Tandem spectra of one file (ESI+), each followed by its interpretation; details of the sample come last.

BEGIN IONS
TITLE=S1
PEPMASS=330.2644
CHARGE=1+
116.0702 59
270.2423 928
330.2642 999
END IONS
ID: Composition C18H36NO4+; not identified further. Confidence 1.00. Observed at 500 s.
Structure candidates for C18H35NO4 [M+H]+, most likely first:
0.18 3-[2-carboxyethyl(dodecyl)amino]propanoic acid, CCCCCCCCCCCCN(CCC(=O)O)CCC(=O)O
0.82 none of these
Fragment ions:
330.2642 precursor
270.2423 C16H32NO2+ (loss of C2H4O2)
116.0702 C5H10NO2+

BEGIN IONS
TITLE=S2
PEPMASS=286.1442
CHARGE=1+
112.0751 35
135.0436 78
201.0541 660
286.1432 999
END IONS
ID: Neutral formula C17H19NO3 ([M+H]+); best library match Piperine, SMILES O=C(C=CC=Cc1ccc2c(c1)OCO2)N1CCCCC1. Observed at 501 s.
Fragment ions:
286.1432 precursor
201.0541 C12H9O3+ (loss of C5H11N)
135.0436 C8H7O2+
112.0751 C6H10NO+

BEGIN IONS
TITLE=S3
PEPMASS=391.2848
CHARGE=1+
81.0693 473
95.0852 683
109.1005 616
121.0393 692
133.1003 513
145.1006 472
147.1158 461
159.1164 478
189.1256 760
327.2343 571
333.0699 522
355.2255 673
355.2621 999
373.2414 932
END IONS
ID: Composition C24H39O4+; not identified further. Confidence 0.98. Observed at 507 s.
Fragment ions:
355.2621 C24H35O2+ (loss of 2 H2O)
159.1164 C12H15+
147.1158 C11H15+
145.1006 C11H13+
133.1003 C10H13+
109.1005 C8H13+
95.0852 C7H11+
81.0693 C6H9+

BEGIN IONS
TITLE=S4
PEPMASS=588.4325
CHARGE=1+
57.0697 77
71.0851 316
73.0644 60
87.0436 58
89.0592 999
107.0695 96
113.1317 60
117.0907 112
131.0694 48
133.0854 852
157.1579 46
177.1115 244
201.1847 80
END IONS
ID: Ion C28H62NO11+, likely [M+NH4]+ of C28H58O11; structure open. Confidence 0.98. Observed at 519 s.
Structure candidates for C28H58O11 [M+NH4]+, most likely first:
0.50 CCCCCCCCOCCOCCOCCOCCOCCOCCOCCOCCOCCOCCO
0.06 CCCCC(CC)COCCOCCOCCOCCOCCOCCOCCOCCOCCOCCO
0.44 none of these
Fragment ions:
201.1847 C12H25O2+
177.1115 C8H17O4+
157.1579 C10H21O+
133.0854 C6H13O3+
131.0694 C6H11O3+
117.0907 C6H13O2+
113.1317 C8H17+
107.0695 C4H11O3+
89.0592 C4H9O2+
87.0436 C4H7O2+
73.0644 C4H9O+
71.0851 C5H11+
57.0697 C4H9+

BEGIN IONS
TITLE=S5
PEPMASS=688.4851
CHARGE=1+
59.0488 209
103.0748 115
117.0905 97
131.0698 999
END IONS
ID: Ion C33H70NO13+, likely [M+NH4]+ of C33H66O13; structure open. Confidence 0.95. Observed at 519 s.
Structure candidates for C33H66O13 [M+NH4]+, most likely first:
0.10 CC(O)COC(C)COC(C)COC(C)COC(C)COC(C)COC(C)COC(C)COC(C)COC(C)COC(C)C(=O)O (in silico)
0.08 CC(O)COC(C)COC(C)COC(C)COC(C)COC(C)COC(C)COC(C)COC(C)COC(C)COCCC(=O)O
0.82 none of these
Fragment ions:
131.0698 C6H11O3+
117.0905 C6H13O2+
103.0748 C5H11O2+
59.0488 C3H7O+

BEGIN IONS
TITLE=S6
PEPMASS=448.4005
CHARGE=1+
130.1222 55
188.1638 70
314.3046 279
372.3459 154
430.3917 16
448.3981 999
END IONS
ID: Level 4: C25H53NO5 | [M+H]+. Observed at 525 s.
Fragment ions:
448.3981 precursor
372.3459 C22H46NO3+ (loss of C3H8O2)
314.3046 C19H40NO2+
188.1638 C10H22NO2+
130.1222 C7H16NO+

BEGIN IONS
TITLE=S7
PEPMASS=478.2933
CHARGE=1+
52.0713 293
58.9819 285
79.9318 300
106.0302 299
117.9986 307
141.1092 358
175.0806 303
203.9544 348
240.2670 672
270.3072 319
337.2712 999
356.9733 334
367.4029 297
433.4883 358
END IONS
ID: Lipid: LPE 18:2 (C23H44NO7P, [M+H]+). Observed at 535 s.
Fragment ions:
337.2712 C21H37O3+
240.2670 C16H34N+

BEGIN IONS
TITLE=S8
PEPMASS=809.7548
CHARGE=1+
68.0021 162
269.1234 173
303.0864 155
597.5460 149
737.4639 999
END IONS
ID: Not annotated. Observed at 537 s.

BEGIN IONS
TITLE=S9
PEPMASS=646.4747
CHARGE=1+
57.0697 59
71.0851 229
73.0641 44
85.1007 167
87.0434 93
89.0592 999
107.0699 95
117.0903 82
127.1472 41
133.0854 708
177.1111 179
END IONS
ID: Ion C31H68NO12+, likely [M+NH4]+ of C31H64O12; structure open. Confidence 0.98. Observed at 543 s.
Structure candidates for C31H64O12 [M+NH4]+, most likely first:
0.45 CCCCCCCCCOCCOCCOCCOCCOCCOCCOCCOCCOCCOCCOCCO
0.55 none of these
Fragment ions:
177.1111 C8H17O4+
133.0854 C6H13O3+
127.1472 C9H19+
117.0903 C6H13O2+
107.0699 C4H11O3+
89.0592 C4H9O2+
87.0434 C4H7O2+
85.1007 C6H13+
73.0641 C4H9O+
71.0851 C5H11+
57.0697 C4H9+

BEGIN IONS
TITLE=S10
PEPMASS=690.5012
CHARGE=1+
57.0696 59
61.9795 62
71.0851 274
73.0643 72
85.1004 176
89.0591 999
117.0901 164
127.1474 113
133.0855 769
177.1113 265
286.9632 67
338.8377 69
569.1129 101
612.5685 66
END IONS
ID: Ion C33H72NO13+, likely [M+NH4]+ of C33H68O13; structure open. Class: Organooxygen compounds. Confidence 0.93. Observed at 543 s.
Structure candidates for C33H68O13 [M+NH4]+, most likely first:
0.53 CCCCCCCCCOCCOCCOCCOCCOCCOCCOCCOCCOCCOCCOCCOCCO
0.47 none of these
Fragment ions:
177.1113 C8H17O4+
133.0855 C6H13O3+
127.1474 C9H19+
117.0901 C6H13O2+
89.0591 C4H9O2+
85.1004 C6H13+
73.0643 C4H9O+
71.0851 C5H11+
57.0696 C4H9+

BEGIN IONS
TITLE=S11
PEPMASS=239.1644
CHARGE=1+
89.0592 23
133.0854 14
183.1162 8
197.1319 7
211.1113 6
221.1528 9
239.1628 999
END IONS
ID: Ion C14H23O3+, likely [M+H]+ of C14H22O3; structure open. Confidence 0.80. Observed at 546 s.
Fragment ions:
239.1628 precursor
221.1528 C14H21O2+ (loss of H2O)

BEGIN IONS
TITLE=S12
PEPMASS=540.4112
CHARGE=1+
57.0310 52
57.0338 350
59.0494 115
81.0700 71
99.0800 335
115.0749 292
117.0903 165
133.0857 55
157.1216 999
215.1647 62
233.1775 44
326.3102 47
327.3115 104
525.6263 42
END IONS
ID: Ion C27H58NO9+, likely [M+NH4]+ of C27H54O9; structure open. Confidence 0.93. Observed at 550 s.
Structure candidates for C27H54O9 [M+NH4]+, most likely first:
0.09 C=CCOCC(C)OCC(C)OCC(C)OCC(C)OCC(C)OCC(C)OCC(C)OCC(C)O (in silico)
0.08 C=CCOC(C)COC(C)COC(C)COC(C)COC(C)COC(C)COC(C)COC(C)CO (in silico)
0.83 none of these
Fragment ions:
157.1216 C9H17O2+
133.0857 C6H13O3+
117.0903 C6H13O2+
115.0749 C6H11O2+
99.0800 C6H11O+
81.0700 C6H9+
59.0494 C3H7O+
57.0338 C3H5O+

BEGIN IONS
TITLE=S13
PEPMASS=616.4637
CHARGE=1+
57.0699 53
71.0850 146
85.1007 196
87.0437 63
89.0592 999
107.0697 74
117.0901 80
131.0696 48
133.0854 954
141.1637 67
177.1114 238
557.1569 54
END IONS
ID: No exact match. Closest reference: Polidocanol, CCCCCCCCCCCCOCCOCCOCCOCCOCCOCCOCCOCCOCCO ([M+NH4]+ 600.4681), shifted by +15.9949 (+O). Likely C30H62O11, observed as [M+NH4]+. Likely change: an extra oxygen (hydroxylated or oxidized form). The link is tentative. Observed at 563 s.
Fragment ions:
177.1114 C8H17O4+
133.0854 C6H13O3+
131.0696 C6H11O3+
117.0901 C6H13O2+
107.0697 C4H11O3+
89.0592 C4H9O2+
87.0437 C4H7O2+
85.1007 C6H13+
71.0850 C5H11+
57.0699 C4H9+

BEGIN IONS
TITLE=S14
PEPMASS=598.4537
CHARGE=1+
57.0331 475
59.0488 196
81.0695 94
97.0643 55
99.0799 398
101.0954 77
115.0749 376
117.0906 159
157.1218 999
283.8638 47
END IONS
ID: Ion C30H64NO10+, likely [M+NH4]+ of C30H60O10; structure open. Confidence 0.92. Observed at 568 s.
Structure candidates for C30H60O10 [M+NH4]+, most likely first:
0.18 C=CCOCC(C)OCC(C)OCC(C)OCC(C)OCC(C)OCC(C)OCC(C)OCC(C)OCC(C)O (in silico)
0.05 C=CCOC(C)COC(C)COC(C)COC(C)COC(C)COC(C)COC(C)COC(C)COC(C)CO (in silico)
0.77 none of these
Fragment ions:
157.1218 C9H17O2+
117.0906 C6H13O2+
115.0749 C6H11O2+
101.0954 C6H13O+
99.0799 C6H11O+
97.0643 C6H9O+
81.0695 C6H9+
59.0488 C3H7O+
57.0331 C3H5O+

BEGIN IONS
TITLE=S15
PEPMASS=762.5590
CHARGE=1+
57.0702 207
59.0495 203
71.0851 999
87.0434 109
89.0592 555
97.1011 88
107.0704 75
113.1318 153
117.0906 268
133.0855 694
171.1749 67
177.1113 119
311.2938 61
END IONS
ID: Ion C37H80NO14+, likely [M+NH4]+ of C37H76O14; structure open. Confidence 0.92. Observed at 578 s.
Structure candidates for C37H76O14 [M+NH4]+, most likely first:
0.19 CCCCCCCCOCC(C)OCC(C)OCC(C)OCCOCCOCCOCCOCCOCCOCCOCCOCCOCCO (in silico)
0.08 CCCCCCCCCCCOCCOCCOCCOCCOCCOCCOCCOCCOCCOCCOCCOCCOCCO
0.73 none of these
Fragment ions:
311.2938 C20H39O2+
177.1113 C8H17O4+
133.0855 C6H13O3+
117.0906 C6H13O2+
113.1318 C8H17+
107.0704 C4H11O3+
97.1011 C7H13+
89.0592 C4H9O2+
87.0434 C4H7O2+
71.0851 C5H11+
59.0495 C3H7O+
57.0702 C4H9+

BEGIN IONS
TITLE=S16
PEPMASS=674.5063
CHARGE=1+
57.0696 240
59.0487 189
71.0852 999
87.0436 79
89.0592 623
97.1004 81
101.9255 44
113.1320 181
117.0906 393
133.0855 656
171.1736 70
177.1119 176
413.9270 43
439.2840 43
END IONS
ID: Ion C33H72NO12+, likely [M+NH4]+ of C33H68O12; structure open. Confidence 0.96. Observed at 580 s.
Structure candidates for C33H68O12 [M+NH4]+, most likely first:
0.21 CCCCCCCCOCC(C)OCC(C)OCC(C)OCCOCCOCCOCCOCCOCCOCCOCCO (in silico)
0.04 CCCCCCCCCCCOCCOCCOCCOCCOCCOCCOCCOCCOCCOCCOCCO
0.75 none of these
Fragment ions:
177.1119 C8H17O4+
171.1736 C11H23O+
133.0855 C6H13O3+
117.0906 C6H13O2+
113.1320 C8H17+
97.1004 C7H13+
89.0592 C4H9O2+
87.0436 C4H7O2+
71.0852 C5H11+
59.0487 C3H7O+
57.0696 C4H9+

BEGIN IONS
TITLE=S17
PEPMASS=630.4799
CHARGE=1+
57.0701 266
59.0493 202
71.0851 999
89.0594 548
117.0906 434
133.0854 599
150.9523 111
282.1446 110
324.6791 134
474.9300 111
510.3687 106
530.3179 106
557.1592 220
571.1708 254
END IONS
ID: Ion C31H68NO11+, likely [M+NH4]+ of C31H64O11; structure open. Class: Organooxygen compounds. Confidence 0.92. Observed at 580 s.
Fragment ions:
282.1446 C15H22O5+•
133.0854 C6H13O3+
117.0906 C6H13O2+
89.0594 C4H9O2+
71.0851 C5H11+
59.0493 C3H7O+
57.0701 C4H9+

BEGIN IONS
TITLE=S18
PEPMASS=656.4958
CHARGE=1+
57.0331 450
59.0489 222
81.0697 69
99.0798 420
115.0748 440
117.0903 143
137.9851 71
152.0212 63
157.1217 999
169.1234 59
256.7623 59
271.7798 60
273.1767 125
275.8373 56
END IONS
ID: Ion C33H70NO11+, likely [M+NH4]+ of C33H66O11; structure open. Confidence 0.93. Observed at 583 s.
Structure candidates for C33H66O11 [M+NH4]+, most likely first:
0.10 C=CCOCC(C)OCC(C)OCC(C)OCC(C)OCC(C)OCC(C)OCC(C)OCC(C)OCC(C)OCC(C)O (in silico)
0.08 C=CCOC(C)COC(C)COC(C)COC(C)COC(C)COC(C)COC(C)COC(C)COC(C)COC(C)CO (in silico)
0.03 CCC(C)(C)C(=O)OCC(C)OCC(C)OCC(C)OCC(C)OCC(C)OCC(C)OCC(C)OCC(C)OCC(C)O
0.03 C=CCOCCCOCCCOCCCOCCCOCCCOCCCOCCCOCCCOCCCOCC(C)O
0.76 none of these
Fragment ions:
157.1217 C9H17O2+
117.0903 C6H13O2+
115.0748 C6H11O2+
99.0798 C6H11O+
81.0697 C6H9+
59.0489 C3H7O+
57.0331 C3H5O+

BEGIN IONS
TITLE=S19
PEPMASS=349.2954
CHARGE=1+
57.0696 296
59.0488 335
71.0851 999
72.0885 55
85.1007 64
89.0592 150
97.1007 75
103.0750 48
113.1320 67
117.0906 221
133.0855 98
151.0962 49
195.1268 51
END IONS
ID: Ion C19H41O5+, likely [M+H]+ of C19H40O5; structure open. Confidence 0.99. Observed at 587 s.
Fragment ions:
151.0962 C6H15O4+
117.0906 C6H13O2+
113.1320 C8H17+
103.0750 C5H11O2+
97.1007 C7H13+
85.1007 C6H13+
71.0851 C5H11+
59.0488 C3H7O+
57.0696 C4H9+

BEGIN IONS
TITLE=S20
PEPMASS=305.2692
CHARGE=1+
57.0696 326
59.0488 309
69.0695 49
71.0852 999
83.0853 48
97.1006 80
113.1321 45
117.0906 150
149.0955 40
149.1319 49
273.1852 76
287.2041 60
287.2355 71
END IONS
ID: Ion C17H37O4+, likely [M+H]+ of C17H36O4; structure open. Confidence 0.95. Observed at 588 s.
Structure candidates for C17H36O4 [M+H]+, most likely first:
0.16 CCCCC(CC)COCC(C)OCC(C)OCC(C)O
0.15 2-[2-(2-undecoxyethoxy)ethoxy]ethanol, CCCCCCCCCCCOCCOCCOCCO
0.07 2-[2-[2-(2-ethylhexoxy)propoxy]propoxy]propan-1-ol, CCCCC(CC)COC(C)COC(C)COC(C)CO
0.05 1-[1-(1-octoxypropan-2-yloxy)propan-2-yloxy]propan-2-ol, CCCCCCCCOCC(C)OCC(C)OCC(C)O
0.57 none of these
Fragment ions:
149.1319 C11H17+
117.0906 C6H13O2+
113.1321 C8H17+
97.1006 C7H13+
83.0853 C6H11+
71.0852 C5H11+
69.0695 C5H9+
59.0488 C3H7O+
57.0696 C4H9+

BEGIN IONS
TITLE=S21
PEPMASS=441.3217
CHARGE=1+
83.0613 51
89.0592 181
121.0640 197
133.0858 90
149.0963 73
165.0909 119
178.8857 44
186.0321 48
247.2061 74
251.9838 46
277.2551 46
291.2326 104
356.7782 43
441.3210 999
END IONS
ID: Ion C25H45O6+, likely [M+H]+ of C25H44O6; structure open. Class: Phenol ethers. Confidence 0.94. Observed at 596 s.
Structure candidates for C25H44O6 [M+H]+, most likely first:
0.48 CCCCCCCCCc1ccc(OCCOCCOCCOCCOCCO)cc1
0.52 none of these
Fragment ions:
441.3210 precursor
165.0909 C10H13O2+
149.0963 C10H13O+
121.0640 C8H9O+

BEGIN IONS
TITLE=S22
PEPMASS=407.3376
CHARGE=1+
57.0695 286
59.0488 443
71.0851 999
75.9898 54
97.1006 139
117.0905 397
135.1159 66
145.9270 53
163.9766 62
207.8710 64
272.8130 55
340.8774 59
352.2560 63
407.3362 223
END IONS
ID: Ion C22H47O6+, likely [M+H]+ of C22H46O6; structure open. Confidence 0.94. Observed at 604 s.
Fragment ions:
407.3362 precursor
135.1159 C10H15+
117.0905 C6H13O2+
97.1006 C7H13+
71.0851 C5H11+
59.0488 C3H7O+
57.0695 C4H9+

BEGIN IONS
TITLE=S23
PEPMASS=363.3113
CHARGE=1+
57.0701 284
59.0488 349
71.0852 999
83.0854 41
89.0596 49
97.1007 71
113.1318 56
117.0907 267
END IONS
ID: Ion C20H43O5+, likely [M+H]+ of C20H42O5; structure open. Confidence 0.98. Observed at 605 s.
Structure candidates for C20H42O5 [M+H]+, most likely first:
0.17 CCCCC(CC)COCC(C)OCC(C)OCC(C)OCC(C)O
0.14 CCCCCCCCOCC(C)OCC(C)OCC(C)OCC(C)O
0.07 3,6,9,12-Tetraoxatetracosan-1-ol, CCCCCCCCCCCCOCCOCCOCCOCCO
0.04 2-[2-[2-(2-octoxypropoxy)propoxy]propoxy]propan-1-ol, CCCCCCCCOC(C)COC(C)COC(C)COC(C)CO
0.03 CCCCC(CC)COC(C)COC(C)COC(C)COC(C)CO
0.55 none of these
Fragment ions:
117.0907 C6H13O2+
113.1318 C8H17+
97.1007 C7H13+
83.0854 C6H11+
71.0852 C5H11+
59.0488 C3H7O+
57.0701 C4H9+

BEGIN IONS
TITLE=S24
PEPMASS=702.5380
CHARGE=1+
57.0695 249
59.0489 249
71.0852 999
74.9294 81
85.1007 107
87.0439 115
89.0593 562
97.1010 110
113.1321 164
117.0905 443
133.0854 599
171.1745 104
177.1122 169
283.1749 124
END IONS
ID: Ion C35H76NO12+, likely [M+NH4]+ of C35H72O12; structure open. Confidence 0.95. Observed at 612 s.
Structure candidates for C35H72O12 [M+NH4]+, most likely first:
0.13 CCCCCCCCOCC(C)OCC(C)OCC(C)OCC(C)OCC(C)OCCOCCOCCOCCOCCOCCO (in silico)
0.07 CCCCCCCCCCCCCOCCOCCOCCOCCOCCOCCOCCOCCOCCOCCOCCO
0.80 none of these
Fragment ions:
283.1749 C12H27O7+
177.1122 C8H17O4+
171.1745 C11H23O+
133.0854 C6H13O3+
117.0905 C6H13O2+
113.1321 C8H17+
97.1010 C7H13+
89.0593 C4H9O2+
87.0439 C4H7O2+
85.1007 C6H13+
71.0852 C5H11+
59.0489 C3H7O+
57.0695 C4H9+

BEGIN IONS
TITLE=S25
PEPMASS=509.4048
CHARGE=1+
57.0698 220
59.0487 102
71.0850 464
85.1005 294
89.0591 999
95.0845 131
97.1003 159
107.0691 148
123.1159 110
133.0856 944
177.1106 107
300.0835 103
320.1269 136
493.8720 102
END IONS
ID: Ion C27H57O8+, likely [M+H]+ of C27H56O8; structure open. Confidence 0.93. Observed at 618 s.
Structure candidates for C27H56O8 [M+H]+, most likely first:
0.30 CCCCCCCCCCCCCOCCOCCOCCOCCOCCOCCOCCO
0.10 CC(C)CCCCCCCCCCOCCOCCOCCOCCOCCOCCOCCO
0.60 none of these
Fragment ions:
123.1159 C9H15+
107.0691 C4H11O3+
97.1003 C7H13+
95.0845 C7H11+
85.1005 C6H13+
71.0850 C5H11+
59.0487 C3H7O+
57.0698 C4H9+

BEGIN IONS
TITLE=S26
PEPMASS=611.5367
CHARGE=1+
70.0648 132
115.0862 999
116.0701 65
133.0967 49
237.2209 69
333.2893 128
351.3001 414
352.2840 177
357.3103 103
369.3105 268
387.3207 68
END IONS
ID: Ion C36H71N2O5+, likely [M+H]+ of C36H70N2O5; structure open. Class: Carboxylic acids and derivatives. Confidence 0.98. Observed at 636 s.
Structure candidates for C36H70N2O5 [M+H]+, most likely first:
0.08 CCCCCCCCCCCCCC(CC(=O)NC(CCCN)C(=O)O)OC(=O)CCCCCCCCCCCC(C)C (in silico)
0.03 CCCCCCCCCCCCCCC(=O)OC(CCCCCCCCCCCCC)CC(=O)NC(CCCN)C(=O)O (in silico)
0.03 CC(C)CCCCCCCCCCCC(=O)OC(CCCCCCCCCCC(C)C)CC(=O)NC(CCCN)C(=O)O (in silico)
0.86 none of these
Fragment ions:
387.3207 C21H43N2O4+
369.3105 C21H41N2O3+
357.3103 C20H41N2O3+
352.2840 C21H38NO3+
351.3001 C21H39N2O2+
333.2893 C21H37N2O+
237.2209 C16H29O+
133.0967 C5H13N2O2+
116.0701 C5H10NO2+
115.0862 C5H11N2O+
70.0648 C4H8N+

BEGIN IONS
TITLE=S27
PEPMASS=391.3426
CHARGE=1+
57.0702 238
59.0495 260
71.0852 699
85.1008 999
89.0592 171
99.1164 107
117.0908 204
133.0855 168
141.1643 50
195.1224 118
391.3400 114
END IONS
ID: Ion C22H47O5+, likely [M+H]+ of C22H46O5; structure open. Confidence 0.94. Observed at 641 s.
Structure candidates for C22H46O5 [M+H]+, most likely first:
0.30 2-[2-[2-(2-tetradecoxyethoxy)ethoxy]ethoxy]ethanol, CCCCCCCCCCCCCCOCCOCCOCCOCCO
0.10 CCCCCCCCCCOCC(C)OCC(C)OCC(C)OCC(C)O
0.03 2-[2-[2-(2-decoxypropoxy)propoxy]propoxy]propan-1-ol, CCCCCCCCCCOC(C)COC(C)COC(C)COC(C)CO
0.57 none of these
Fragment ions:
391.3400 precursor
195.1224 C8H19O5+
117.0908 C6H13O2+
99.1164 C7H15+
85.1008 C6H13+
71.0852 C5H11+
59.0495 C3H7O+
57.0702 C4H9+

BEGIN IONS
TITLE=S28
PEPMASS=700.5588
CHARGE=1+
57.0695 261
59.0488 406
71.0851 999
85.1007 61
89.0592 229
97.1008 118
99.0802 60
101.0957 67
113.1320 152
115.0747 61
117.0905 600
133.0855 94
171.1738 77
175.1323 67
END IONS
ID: Ion C36H78NO11+, likely [M+NH4]+ of C36H74O11; structure open. Confidence 0.92. Observed at 652 s.
Structure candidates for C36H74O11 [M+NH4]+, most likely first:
0.11 CCCCCCCCOCC(C)OCC(C)OCC(C)OCC(C)OCC(C)OCC(C)OCC(C)OCC(C)OCCOCCO (in silico)
0.89 none of these
Fragment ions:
175.1323 C9H19O3+
171.1738 C11H23O+
133.0855 C6H13O3+
117.0905 C6H13O2+
115.0747 C6H11O2+
113.1320 C8H17+
101.0957 C6H13O+
99.0802 C6H11O+
97.1008 C7H13+
89.0592 C4H9O2+
85.1007 C6H13+
71.0851 C5H11+
59.0488 C3H7O+
57.0695 C4H9+

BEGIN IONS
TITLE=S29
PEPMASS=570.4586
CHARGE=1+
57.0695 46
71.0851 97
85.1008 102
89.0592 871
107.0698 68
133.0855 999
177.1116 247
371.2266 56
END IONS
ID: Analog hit: Polidocanol | CCCCCCCCCCCCOCCOCCOCCOCCOCCOCCOCCOCCOCCO | [M+NH4]+ | delta -30.0106 | -CH2O. That gives C29H60O9 ([M+NH4]+). The scaffold is a hypothesis. Observed at 677 s.
Fragment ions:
371.2266 C16H35O9+
177.1116 C8H17O4+
133.0855 C6H13O3+
107.0698 C4H11O3+
89.0592 C4H9O2+
85.1008 C6H13+
71.0851 C5H11+
57.0695 C4H9+

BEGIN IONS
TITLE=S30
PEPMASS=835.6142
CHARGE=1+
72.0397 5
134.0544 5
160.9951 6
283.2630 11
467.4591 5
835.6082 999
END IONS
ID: Not annotated. Observed at 687 s.

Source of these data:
Source given for the study: environmental samples
Mass spectrometer: LTQ Orbitrap Elite
Study design: Coastal water and aerosol were sampled near a polluted river mouth and a reference pier to test whether coastal water pollution transfers to the air in sea spray aerosol. Non-targeted LC-MS/MS profiled dissolved organic matter in water and aerosol extracts from several sites.
Sample metadata: latitude and longitude as deposited: 32.55 N, 117.08 W; extract: PPL solid-phase extraction; setting: river water (Tijuana River); method: LC-MS/MS positive mode, LTQ Orbitrap Elite; site: Tijuana River; material: seawater or river water
Study: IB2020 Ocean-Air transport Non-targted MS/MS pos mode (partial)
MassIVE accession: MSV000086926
